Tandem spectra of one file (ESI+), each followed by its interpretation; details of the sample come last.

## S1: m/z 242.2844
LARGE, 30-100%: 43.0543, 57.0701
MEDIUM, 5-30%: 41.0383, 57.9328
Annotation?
The ion is C16H36N+. (p = 1.00). Observed at 5.0 min.
Assigned peaks: 41.0383 C3H5+; 43.0543 C3H7+; 57.0701 C4H9+

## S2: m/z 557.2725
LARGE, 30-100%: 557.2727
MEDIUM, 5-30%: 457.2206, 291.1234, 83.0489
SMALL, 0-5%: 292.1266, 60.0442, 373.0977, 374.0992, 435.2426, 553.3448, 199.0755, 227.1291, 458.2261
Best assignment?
Ion C29H42NaO9+, likely [M+Na]+ of C29H42O9; structure open. (p = 0.92). Observed at 5.2 min.
Assigned peaks: 83.0489 C5H7O+; 199.0755 C13H11O2+; 291.1234 C16H19O5+; 557.2727 C29H42NaO9+ (precursor)

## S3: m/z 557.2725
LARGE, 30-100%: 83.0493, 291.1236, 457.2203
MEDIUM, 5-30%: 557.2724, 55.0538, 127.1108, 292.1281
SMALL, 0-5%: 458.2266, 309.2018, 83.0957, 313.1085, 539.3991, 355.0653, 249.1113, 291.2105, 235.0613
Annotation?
Ion C29H42NaO9+, likely [M+Na]+ of C29H42O9; structure open. (p = 0.93). Observed at 5.2 min.
Assigned peaks: 55.0538 C4H7+; 83.0493 C5H7O+; 127.1108 C8H15O+; 291.1236 C16H19O5+; 557.2724 C29H42NaO9+ (precursor)

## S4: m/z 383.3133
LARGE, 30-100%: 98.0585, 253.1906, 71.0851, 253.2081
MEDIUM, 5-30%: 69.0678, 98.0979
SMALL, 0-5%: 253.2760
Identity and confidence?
No annotation. Observed at 5.2 min.

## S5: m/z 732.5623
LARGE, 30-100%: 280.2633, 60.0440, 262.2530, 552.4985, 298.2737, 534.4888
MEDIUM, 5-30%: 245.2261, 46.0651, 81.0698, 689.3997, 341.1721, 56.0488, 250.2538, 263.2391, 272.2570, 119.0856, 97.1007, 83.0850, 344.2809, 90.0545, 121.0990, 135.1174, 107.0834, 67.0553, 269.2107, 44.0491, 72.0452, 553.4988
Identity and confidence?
Ion C40H78NO10+, likely [M+H]+ of C40H77NO10; structure open. Class: Sphingolipids. (p = 0.97). Observed at 5.6 min.
Assigned peaks: 44.0491 C2H6N+; 46.0651 C2H8N+; 56.0488 C3H6N+; 60.0440 C2H6NO+; 72.0452 C3H6NO+; 81.0698 C6H9+; 83.0850 C6H11+; 90.0545 C3H8NO2+; 97.1007 C7H13+; 119.0856 C9H11+; 135.1174 C10H15+; 245.2261 C18H29+; 250.2538 C17H32N+; 262.2530 C18H32N+; 269.2107 C16H29O3+; 272.2570 C16H34NO2+; 280.2633 C18H34NO+; 298.2737 C18H36NO2+; 341.1721 C21H25O4+; 344.2809 C19H38NO4+; 534.4888 C34H64NO3+; 552.4985 C34H66NO4+; 553.4988 C38H65O2+

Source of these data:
Organism: Thapsia garganica
Preparation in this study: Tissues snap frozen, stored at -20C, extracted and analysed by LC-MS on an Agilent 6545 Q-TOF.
Dataset: Thapsia Chemical Defense
